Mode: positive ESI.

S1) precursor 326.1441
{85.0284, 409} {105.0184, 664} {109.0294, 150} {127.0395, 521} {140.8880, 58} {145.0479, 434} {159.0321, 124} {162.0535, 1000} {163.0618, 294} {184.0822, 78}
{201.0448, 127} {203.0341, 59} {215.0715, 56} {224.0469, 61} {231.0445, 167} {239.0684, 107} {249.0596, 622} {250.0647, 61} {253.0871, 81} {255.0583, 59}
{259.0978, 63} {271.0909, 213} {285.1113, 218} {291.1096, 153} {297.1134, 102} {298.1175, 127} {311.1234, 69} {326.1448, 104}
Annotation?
Composition C12H24NO9+; not identified further. Likely class: Organooxygen compounds. Observed at 1.6 min.
Fragment ions: 326.1448 C12H24NO9+ precursor | 291.1096 C12H19O8+ (loss of H2O + NH3) | 249.0596 C9H13O8+ (loss of C3H11NO) | 184.0822 C5H14NO6+ | 162.0535 C9H8NO2+ | 145.0479 C6H9O4+ | 127.0395 C6H7O3+ | 109.0294 C6H5O2+ | 105.0184 C3H5O4+ | 85.0284 C4H5O2+

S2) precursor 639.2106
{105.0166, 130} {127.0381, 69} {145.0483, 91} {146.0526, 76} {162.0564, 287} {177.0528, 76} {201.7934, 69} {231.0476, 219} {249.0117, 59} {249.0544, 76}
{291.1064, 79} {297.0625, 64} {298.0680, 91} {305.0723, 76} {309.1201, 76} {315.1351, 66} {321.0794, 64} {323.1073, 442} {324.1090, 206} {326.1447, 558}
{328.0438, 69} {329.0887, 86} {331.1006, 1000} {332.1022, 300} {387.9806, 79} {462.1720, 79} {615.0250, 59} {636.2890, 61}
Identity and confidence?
Ion C24H40NaO18+, likely [2M+Na]+ of C12H20O9; structure open. This ion alone may not settle the call. Observed at 1.6 min.
Fragment ions: 329.0887 C14H17O9+ | 309.1201 C12H21O9+ | 305.0723 C8H17O12+ | 297.0625 C13H13O8+ | 249.0544 C16H9O3+ | 127.0381 C6H7O3+ | 105.0166 C3H5O4+

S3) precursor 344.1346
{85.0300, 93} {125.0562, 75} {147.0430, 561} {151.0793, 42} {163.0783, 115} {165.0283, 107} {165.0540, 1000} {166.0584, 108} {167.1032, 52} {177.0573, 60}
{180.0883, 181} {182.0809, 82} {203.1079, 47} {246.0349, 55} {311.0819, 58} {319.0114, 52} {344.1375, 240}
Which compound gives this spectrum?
Composition C15H22NO8+; not identified further. Observed at 1.7 min.
Fragment ions: 344.1375 C15H22NO8+ precursor | 203.1079 C13H15O2+ | 182.0809 C9H12NO3+ | 165.0540 C9H9O3+ | 147.0430 C9H7O2+

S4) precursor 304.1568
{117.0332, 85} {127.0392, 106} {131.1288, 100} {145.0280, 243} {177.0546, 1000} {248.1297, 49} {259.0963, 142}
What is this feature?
Composition C17H22NO4+; not identified further. Observed at 2.0 min.
Fragment ions: 259.0963 C15H15O4+ (loss of C2H7N) | 248.1297 C14H18NO3+ (loss of C3H4O) | 177.0546 C10H9O3+ | 145.0280 C9H5O2+ | 127.0392 C6H7O3+ | 117.0332 C8H5O+

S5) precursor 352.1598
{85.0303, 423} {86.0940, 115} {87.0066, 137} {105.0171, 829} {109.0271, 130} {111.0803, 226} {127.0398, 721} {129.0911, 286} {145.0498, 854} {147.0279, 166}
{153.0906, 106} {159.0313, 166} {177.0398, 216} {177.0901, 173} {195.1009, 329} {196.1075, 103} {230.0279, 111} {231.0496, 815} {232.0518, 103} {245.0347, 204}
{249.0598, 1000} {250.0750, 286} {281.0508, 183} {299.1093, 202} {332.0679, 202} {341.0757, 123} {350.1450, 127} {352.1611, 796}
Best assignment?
Ion C14H26NO9+, likely [M+NH4]+ of C14H22O9; structure open. Observed at 2.3 min.
Chance of each structure for C14H22O9 [M+NH4]+: CC(C)=CCOC1OC(COC(=O)CC(=O)O)C(O)C(O)C1O (in silico) (8%) | C=CC(C)(C)OC1OC(COC(=O)CC(=O)O)C(O)C(O)C1O (in silico) (3%) | not listed (89%)
Fragment ions: 352.1611 C14H26NO9+ precursor | 249.0598 C9H13O8+ | 195.1009 C11H15O3+ | 177.0901 C11H13O2+ | 177.0398 C6H9O6+ | 153.0906 C9H13O2+ | 147.0279 C5H7O5+ | 145.0498 C6H9O4+ | 129.0911 C7H13O2+ | 127.0398 C6H7O3+ | 111.0803 C7H11O+ | 109.0271 C6H5O2+ | 105.0171 C3H5O4+ | 87.0066 C3H3O3+

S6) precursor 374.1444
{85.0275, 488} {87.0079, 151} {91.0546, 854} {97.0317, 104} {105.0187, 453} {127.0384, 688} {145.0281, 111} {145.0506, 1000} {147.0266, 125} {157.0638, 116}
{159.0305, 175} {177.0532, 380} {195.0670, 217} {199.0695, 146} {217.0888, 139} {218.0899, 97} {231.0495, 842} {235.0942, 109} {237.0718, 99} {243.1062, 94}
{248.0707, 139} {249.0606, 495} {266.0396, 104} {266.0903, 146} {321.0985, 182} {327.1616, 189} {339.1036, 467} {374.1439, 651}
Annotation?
Composition C16H24NO9+; not identified further. Observed at 2.4 min.
Fragment ions: 374.1439 C16H24NO9+ precursor | 321.0985 C16H17O7+ (loss of 2 H2O + NH3) | 249.0606 C9H13O8+ | 243.1062 C8H19O8+ | 235.0942 C13H15O4+ | 231.0495 C9H11O7+ | 177.0532 C10H9O3+ | 157.0638 C11H9O+ | 145.0506 C6H9O4+ | 145.0281 C9H5O2+ | 127.0384 C6H7O3+ | 105.0187 C3H5O4+ | 91.0546 C7H7+ | 87.0079 C3H3O3+ | 85.0275 C4H5O2+

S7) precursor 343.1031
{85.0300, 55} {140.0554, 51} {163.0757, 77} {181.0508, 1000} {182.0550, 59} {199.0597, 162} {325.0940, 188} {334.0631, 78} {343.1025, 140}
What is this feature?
Composition C15H19O9+; not identified further. Observed at 2.6 min.
Fragment ions: 343.1025 C15H19O9+ precursor | 325.0940 C15H17O8+ (loss of H2O) | 199.0597 C9H11O5+ | 181.0508 C9H9O4+ | 163.0757 C10H11O2+

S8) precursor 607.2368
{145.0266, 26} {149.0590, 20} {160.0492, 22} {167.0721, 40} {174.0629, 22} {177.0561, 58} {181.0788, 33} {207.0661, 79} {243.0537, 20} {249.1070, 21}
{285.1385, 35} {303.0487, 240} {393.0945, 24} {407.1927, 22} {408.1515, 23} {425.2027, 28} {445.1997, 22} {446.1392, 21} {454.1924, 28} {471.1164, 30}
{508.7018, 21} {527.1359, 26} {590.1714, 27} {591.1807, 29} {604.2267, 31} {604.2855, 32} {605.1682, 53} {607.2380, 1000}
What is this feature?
Ion C28H40NaO13+, likely [M+Na]+ of C28H40O13; structure open. This ion alone may not settle the call. Observed at 2.6 min.
Fragment ions: 607.2380 C28H40NaO13+ precursor | 471.1164 C20H23O13+ | 425.2027 C18H33O11+ | 407.1927 C18H31O10+ | 207.0661 C11H11O4+ | 149.0590 C9H9O2+ | 145.0266 C7H6NaO2+

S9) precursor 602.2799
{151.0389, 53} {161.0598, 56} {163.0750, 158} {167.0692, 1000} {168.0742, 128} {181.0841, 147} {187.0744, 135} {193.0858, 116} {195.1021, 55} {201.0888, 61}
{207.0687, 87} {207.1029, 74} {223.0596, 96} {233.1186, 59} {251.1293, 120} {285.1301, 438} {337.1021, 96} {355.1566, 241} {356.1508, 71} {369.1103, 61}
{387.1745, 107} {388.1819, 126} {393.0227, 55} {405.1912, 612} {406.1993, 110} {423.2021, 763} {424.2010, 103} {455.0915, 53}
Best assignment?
Ion C28H44NO13+, likely [M+NH4]+ of C28H40O13; structure open. Observed at 2.6 min.
Fragment ions: 423.2021 C22H31O8+ | 406.1993 C25H28NO4+ | 405.1912 C22H29O7+ | 388.1819 C14H30NO11+ | 355.1566 C14H27O10+ | 251.1293 C14H19O4+ | 233.1186 C14H17O3+ | 223.0596 C11H11O5+ | 207.1029 C12H15O3+ | 195.1021 C11H15O3+ | 193.0858 C11H13O3+ | 187.0744 C12H11O2+ | 181.0841 C10H13O3+ | 167.0692 C9H11O3+ | 163.0750 C10H11O2+ | 161.0598 C10H9O2+ | 151.0389 C8H7O3+

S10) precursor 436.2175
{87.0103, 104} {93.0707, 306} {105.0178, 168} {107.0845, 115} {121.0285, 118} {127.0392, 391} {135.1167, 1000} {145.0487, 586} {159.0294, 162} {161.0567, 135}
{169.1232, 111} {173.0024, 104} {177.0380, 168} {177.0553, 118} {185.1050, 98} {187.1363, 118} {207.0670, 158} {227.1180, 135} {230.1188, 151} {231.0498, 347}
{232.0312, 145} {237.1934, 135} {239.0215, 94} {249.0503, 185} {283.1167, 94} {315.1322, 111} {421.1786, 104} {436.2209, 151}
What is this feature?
Ion C19H34NO10+, likely [M+NH4]+ of C19H30O10; structure open. Observed at 2.8 min.
Chance of each structure for C19H30O10 [M+NH4]+: CC(C)C1=CC(OC2OC(COC(=O)CC(=O)O)C(O)C(O)C2O)C(C)(O)CC1 (15%) | not listed (85%)
Fragment ions: 436.2209 C19H34NO10+ precursor | 232.0312 C4H10NO10+ | 231.0498 C9H11O7+ | 230.1188 C14H16NO2+ | 177.0553 C10H9O3+ | 177.0380 C6H9O6+ | 169.1232 C10H17O2+ | 159.0294 C6H7O5+ | 145.0487 C6H9O4+ | 135.1167 C10H15+ | 127.0392 C6H7O3+ | 121.0285 C7H5O2+ | 107.0845 C8H11+ | 105.0178 C3H5O4+ | 93.0707 C7H9+

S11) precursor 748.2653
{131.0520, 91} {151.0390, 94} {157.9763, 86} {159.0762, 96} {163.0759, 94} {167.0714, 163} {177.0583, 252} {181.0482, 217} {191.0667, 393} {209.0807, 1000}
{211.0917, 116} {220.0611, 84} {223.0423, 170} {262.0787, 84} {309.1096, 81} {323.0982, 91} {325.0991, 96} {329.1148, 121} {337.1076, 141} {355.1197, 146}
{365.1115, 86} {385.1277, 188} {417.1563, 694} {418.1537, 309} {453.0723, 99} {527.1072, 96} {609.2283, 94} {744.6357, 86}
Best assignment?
Composition C32H46NO19+; not identified further. Observed at 3.2 min.
Fragment ions: 453.0723 C12H21O18+ | 418.1537 C14H28NO13+ | 385.1277 C21H21O7+ | 337.1076 C20H17O5+ | 329.1148 C22H17O3+ | 323.0982 C12H19O10+ | 309.1096 C19H17O4+ | 262.0787 C6H16NO10+ | 220.0611 C11H10NO4+ | 209.0807 C11H13O4+ | 181.0482 C9H9O4+ | 167.0714 C9H11O3+ | 163.0759 C10H11O2+ | 151.0390 C8H7O3+

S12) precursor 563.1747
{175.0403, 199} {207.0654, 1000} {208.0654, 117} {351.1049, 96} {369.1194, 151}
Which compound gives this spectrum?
Ion C27H31O13+, likely [M+H]+ of C27H30O13; structure open. Observed at 3.4 min.
Fragment ions: 369.1194 C17H21O9+ | 351.1049 C17H19O8+ | 207.0654 C11H11O4+ | 175.0403 C10H7O3+

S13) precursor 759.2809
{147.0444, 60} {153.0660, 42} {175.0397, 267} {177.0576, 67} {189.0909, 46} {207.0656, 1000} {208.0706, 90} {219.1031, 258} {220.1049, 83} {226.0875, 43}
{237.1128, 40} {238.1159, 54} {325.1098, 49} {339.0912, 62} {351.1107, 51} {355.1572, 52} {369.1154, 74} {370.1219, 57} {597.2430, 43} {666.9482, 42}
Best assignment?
Ion C38H47O16+, likely [M+H]+ of C38H46O16; structure open. Observed at 3.8 min.
Chance of each structure for C38H46O16 [M+H]+: COc1cc(CC2COC(c3cc(OC)c(O)c(OC)c3)C2COC2OC(COC(=O)C=Cc3cc(OC)c(O)c(OC)c3)C(O)C(O)C2O)ccc1O (in silico) (14%) | not listed (86%)
Fragment ions: 369.1154 C17H21O9+ | 355.1572 C14H27O10+ | 351.1107 C10H23O13+ | 339.0912 C12H19O11+ | 325.1098 C12H21O10+ | 237.1128 C13H17O4+ | 219.1031 C13H15O3+ | 207.0656 C11H11O4+ | 189.0909 C12H13O2+ | 175.0397 C10H7O3+ | 147.0444 C9H7O2+

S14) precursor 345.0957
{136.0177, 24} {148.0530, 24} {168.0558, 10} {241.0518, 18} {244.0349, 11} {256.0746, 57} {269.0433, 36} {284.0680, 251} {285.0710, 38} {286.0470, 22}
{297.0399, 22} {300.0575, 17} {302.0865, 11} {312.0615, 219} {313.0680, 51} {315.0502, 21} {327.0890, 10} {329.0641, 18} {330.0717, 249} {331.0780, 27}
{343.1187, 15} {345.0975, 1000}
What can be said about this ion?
Ion C18H17O7+, likely [M+H]+ of C18H16O7; structure open. Likely class: Flavonoids. Observed at 4.9 min.
Chance of each structure for C18H16O7 [M+H]+: Cirsilineol, COc1cc(-c2cc(=O)c3c(O)c(OC)c(OC)cc3o2)ccc1O (50%) | Eupatorin, COc1ccc(-c2cc(=O)c3c(O)c(OC)c(OC)cc3o2)cc1O (31%) | not listed (19%)
Fragment ions: 345.0975 C18H17O7+ precursor | 329.0641 C17H13O7+ (loss of CH4) | 315.0502 C16H11O7+ (loss of C2H6) | 313.0680 C17H13O6+ (loss of CH4O) | 297.0399 C16H9O6+ (loss of C2H8O) | 269.0433 C15H9O5+ (loss of C3H8O2)

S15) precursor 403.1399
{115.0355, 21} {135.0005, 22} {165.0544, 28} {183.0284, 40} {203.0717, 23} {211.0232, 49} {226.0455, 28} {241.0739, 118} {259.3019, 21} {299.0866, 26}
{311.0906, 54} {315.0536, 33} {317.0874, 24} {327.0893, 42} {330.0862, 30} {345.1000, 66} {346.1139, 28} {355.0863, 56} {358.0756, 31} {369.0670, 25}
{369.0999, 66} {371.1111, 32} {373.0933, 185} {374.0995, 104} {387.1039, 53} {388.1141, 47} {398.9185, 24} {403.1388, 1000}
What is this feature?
Ion C21H23O8+, likely [M+H]+ of C21H22O8; structure open. Observed at 5.1 min.
Chance of each structure for C21H22O8 [M+H]+: 2-(2,6-dimethoxyphenyl)-5,6,7,8-tetramethoxychromen-4-one, COc1cccc(OC)c1-c1cc(=O)c2c(OC)c(OC)c(OC)c(OC)c2o1 (7%) | Nobiletin, COc1ccc(-c2cc(=O)c3c(OC)c(OC)c(OC)c(OC)c3o2)cc1OC (7%) | not listed (86%)
Fragment ions: 403.1388 C21H23O8+ precursor | 387.1039 C20H19O8+ (loss of CH4) | 373.0933 C19H17O8+ (loss of C2H6) | 371.1111 C20H19O7+ (loss of CH4O) | 311.0906 C18H15O5+ (loss of C3H8O3) | 211.0232 C9H7O6+ | 203.0717 C12H11O3+ | 183.0284 C8H7O5+ | 165.0544 C9H9O3+

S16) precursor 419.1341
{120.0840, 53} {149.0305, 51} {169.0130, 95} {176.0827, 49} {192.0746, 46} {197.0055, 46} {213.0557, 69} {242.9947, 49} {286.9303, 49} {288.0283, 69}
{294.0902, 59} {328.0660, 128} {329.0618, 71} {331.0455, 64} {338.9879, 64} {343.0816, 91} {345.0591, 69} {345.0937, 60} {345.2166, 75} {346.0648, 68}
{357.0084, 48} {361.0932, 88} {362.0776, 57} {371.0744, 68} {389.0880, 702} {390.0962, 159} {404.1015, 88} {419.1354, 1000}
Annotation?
Ion C21H23O9+, likely [M+H]+ of C21H22O9; structure open. Observed at 6.3 min.
Chance of each structure for C21H22O9 [M+H]+: Gardenin A, COc1cc(-c2cc(=O)c3c(O)c(OC)c(OC)c(OC)c3o2)cc(OC)c1OC (16%) | not listed (84%)
Fragment ions: 419.1354 C21H23O9+ precursor | 389.0880 C19H17O9+ (loss of C2H6) | 371.0744 C19H15O8+ (loss of C2H8O) | 361.0932 C18H17O8+ (loss of C3H6O) | 345.0937 C18H17O7+ (loss of C3H6O2) | 345.0591 C17H13O8+ (loss of C4H10O) | 343.0816 C18H15O7+ (loss of C3H8O2) | 331.0455 C16H11O8+ (loss of C5H12O) | 213.0557 C13H9O3+ | 169.0130 C7H5O5+

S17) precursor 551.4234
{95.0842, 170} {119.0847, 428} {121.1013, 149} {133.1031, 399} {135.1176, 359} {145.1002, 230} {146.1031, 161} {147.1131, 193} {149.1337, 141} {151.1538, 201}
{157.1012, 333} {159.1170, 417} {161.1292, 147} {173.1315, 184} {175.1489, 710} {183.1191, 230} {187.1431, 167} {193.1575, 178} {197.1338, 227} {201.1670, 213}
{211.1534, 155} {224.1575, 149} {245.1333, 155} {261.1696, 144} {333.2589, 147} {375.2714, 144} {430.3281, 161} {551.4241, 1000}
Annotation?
Composition C40H55O+; not identified further. Observed at 11.4 min.
Chance of each structure for C40H56O2 [M+H-H2O]+: Lutein, CC(C=CC=C(C)C=CC1=C(C)CC(O)CC1(C)C)=CC=CC=C(C)C=CC=C(C)C=CC1C(C)=CC(O)CC1(C)C (25%) | not listed (75%)
Fragment ions: 551.4241 C40H55O+ precursor | 333.2589 C25H33+ | 245.1333 C19H17+ | 197.1338 C15H17+ | 193.1575 C13H21O+ | 175.1489 C13H19+ | 173.1315 C13H17+ | 159.1170 C12H15+ | 157.1012 C12H13+ | 149.1337 C11H17+ | 145.1002 C11H13+ | 135.1176 C10H15+ | 121.1013 C9H13+ | 119.0847 C9H11+ | 95.0842 C7H11+

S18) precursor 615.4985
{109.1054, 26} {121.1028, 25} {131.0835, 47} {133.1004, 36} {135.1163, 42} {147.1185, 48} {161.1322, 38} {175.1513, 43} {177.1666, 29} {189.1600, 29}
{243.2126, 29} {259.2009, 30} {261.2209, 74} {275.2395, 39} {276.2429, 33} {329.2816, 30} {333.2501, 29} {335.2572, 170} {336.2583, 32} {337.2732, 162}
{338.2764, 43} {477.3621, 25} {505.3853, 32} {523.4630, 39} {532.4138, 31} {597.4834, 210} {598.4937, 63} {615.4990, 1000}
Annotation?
Ion C39H67O5+, likely [M+H]+ of C39H66O5; structure open. Likely class: Glycerolipids. Observed at 11.7 min.
Fragment ions: 615.4990 C39H67O5+ precursor | 597.4834 C39H65O4+ (loss of H2O) | 505.3853 C31H53O5+ | 337.2732 C21H37O3+ | 335.2572 C21H35O3+ | 329.2816 C23H37O+ | 261.2209 C18H29O+ | 243.2126 C18H27+ | 161.1322 C12H17+ | 135.1163 C10H15+ | 133.1004 C10H13+

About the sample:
Species: Citrus sinensis
Acquired on: maXis 4G
Preparation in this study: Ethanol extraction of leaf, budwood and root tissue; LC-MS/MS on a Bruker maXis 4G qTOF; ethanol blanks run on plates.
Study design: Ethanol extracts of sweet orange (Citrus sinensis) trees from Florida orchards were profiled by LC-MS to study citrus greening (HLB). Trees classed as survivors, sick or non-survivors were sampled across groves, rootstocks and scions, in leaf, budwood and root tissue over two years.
Material: Budwood
Setting: orchard grove
Extract: ethanol
Genotype: rootstock Swingle
Strain: Hamlin scion
Health: Survivor
Disease rating: 1
Data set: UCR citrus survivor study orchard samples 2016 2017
